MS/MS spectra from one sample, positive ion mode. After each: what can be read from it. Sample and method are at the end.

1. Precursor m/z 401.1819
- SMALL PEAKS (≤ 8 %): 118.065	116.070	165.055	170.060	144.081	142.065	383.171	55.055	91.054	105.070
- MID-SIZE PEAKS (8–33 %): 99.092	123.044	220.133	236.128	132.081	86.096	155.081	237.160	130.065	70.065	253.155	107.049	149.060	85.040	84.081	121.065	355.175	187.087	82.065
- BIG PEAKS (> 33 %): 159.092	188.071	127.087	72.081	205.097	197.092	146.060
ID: Ion C20H25N4O5+, likely [M+H]+ of C20H24N4O5; structure open. Likely class: Carboxylic acids and derivatives. RT = 4.4 min.
Structure candidates for C20H24N4O5 [M+H]+, most likely first: 0.08 CC(C)C1N=C(O)C(CC(=O)NC(Cc2c[nH]c3ccccc23)C(=O)O)N=C1O (in silico); 0.03 CCCC1NC(=O)C(CC(=O)NC(Cc2c[nH]c3ccccc23)C(=O)O)NC1=O (in silico); 0.89 something else
Assigned peaks: m/z 355.175 C19H23N4O3+; m/z 253.155 C13H21N2O3+; m/z 237.160 C13H21N2O2+; m/z 236.128 C13H18NO3+; m/z 220.133 C13H18NO2+; m/z 205.097 C11H13N2O2+; m/z 197.092 C9H13N2O3+; m/z 188.071 C11H10NO2+; m/z 187.087 C11H11N2O+; m/z 170.060 C11H8NO+; m/z 165.055 C9H9O3+; m/z 159.092 C10H11N2+; m/z 155.081 C7H11N2O2+; m/z 149.060 C9H9O2+; m/z 146.060 C9H8NO+; m/z 144.081 C10H10N+; m/z 142.065 C10H8N+; m/z 132.081 C9H10N+; m/z 130.065 C9H8N+; m/z 127.087 C6H11N2O+; m/z 123.044 C7H7O2+; m/z 121.065 C8H9O+; m/z 118.065 C8H8N+; m/z 116.070 C5H10NO2+; m/z 107.049 C7H7O+; m/z 99.092 C5H11N2+; m/z 86.096 C5H12N+; m/z 85.040 C3H5N2O+; m/z 84.081 C5H10N+; m/z 82.065 C5H8N+; m/z 72.081 C4H10N+; m/z 70.065 C4H8N+

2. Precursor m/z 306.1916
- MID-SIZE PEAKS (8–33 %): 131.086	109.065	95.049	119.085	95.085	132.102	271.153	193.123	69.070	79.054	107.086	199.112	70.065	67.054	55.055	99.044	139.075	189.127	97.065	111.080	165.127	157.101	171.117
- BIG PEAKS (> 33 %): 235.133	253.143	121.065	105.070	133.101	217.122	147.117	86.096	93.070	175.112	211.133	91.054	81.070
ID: Composition C14H28NO6+; not identified further. RT = 4.4 min.
Assigned peaks: m/z 271.153 C14H23O5+; m/z 253.143 C14H21O4+; m/z 235.133 C14H19O3+; m/z 217.122 C14H17O2+; m/z 211.133 C12H19O3+; m/z 193.123 C12H17O2+; m/z 189.127 C13H17O+; m/z 175.112 C12H15O+; m/z 171.117 C13H15+; m/z 165.127 C11H17O+; m/z 157.101 C12H13+; m/z 147.117 C11H15+; m/z 139.075 C8H11O2+; m/z 133.101 C10H13+; m/z 131.086 C10H11+; m/z 121.065 C8H9O+; m/z 119.085 C9H11+; m/z 111.080 C7H11O+; m/z 109.065 C7H9O+; m/z 107.086 C8H11+; m/z 105.070 C8H9+; m/z 99.044 C5H7O2+; m/z 97.065 C6H9O+; m/z 95.085 C7H11+; m/z 95.049 C6H7O+; m/z 93.070 C7H9+; m/z 91.054 C7H7+; m/z 81.070 C6H9+; m/z 79.054 C6H7+; m/z 69.070 C5H9+; m/z 67.054 C5H7+; m/z 55.055 C4H7+

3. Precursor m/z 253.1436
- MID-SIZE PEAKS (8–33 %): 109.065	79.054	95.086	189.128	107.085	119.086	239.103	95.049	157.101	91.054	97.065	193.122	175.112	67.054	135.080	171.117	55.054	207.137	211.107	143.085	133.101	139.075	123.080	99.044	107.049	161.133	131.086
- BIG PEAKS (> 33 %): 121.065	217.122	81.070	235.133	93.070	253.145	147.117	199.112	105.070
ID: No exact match. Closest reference: alprostadil, CCCCCC(O)C=CC1C(O)CC(=O)C1CCCCCCC(=O)O ([M+H-H2O]+ 337.2373), shifted by -84.0939 (-C6H12). That gives C14H21O4+. Treat the relationship as a lead only. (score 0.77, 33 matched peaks) Co-elutes with scan 2, which gives this ion as a fragment: possibly formed in the source. RT = 4.4 min.
Assigned peaks: m/z 253.145 precursor; m/z 235.133 C14H19O3+; m/z 217.122 C14H17O2+; m/z 207.137 C13H19O2+; m/z 199.112 C14H15O+; m/z 189.128 C13H17O+; m/z 171.117 C13H15+; m/z 157.101 C12H13+; m/z 147.117 C11H15+; m/z 143.085 C11H11+; m/z 133.101 C10H13+; m/z 131.086 C10H11+; m/z 121.065 C8H9O+; m/z 119.086 C9H11+; m/z 109.065 C7H9O+; m/z 107.085 C8H11+; m/z 107.049 C7H7O+; m/z 105.070 C8H9+; m/z 95.086 C7H11+; m/z 95.049 C6H7O+; m/z 93.070 C7H9+; m/z 91.054 C7H7+; m/z 81.070 C6H9+; m/z 79.054 C6H7+; m/z 67.054 C5H7+; m/z 55.054 C4H7+

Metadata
Organism: Mus musculus
MS platform: Q Exactive
Material: feces
Strain: C57BL/6J
Method: Q Exactive
Study: Hyperglycemic Gut Antibiotic Resilience
Repository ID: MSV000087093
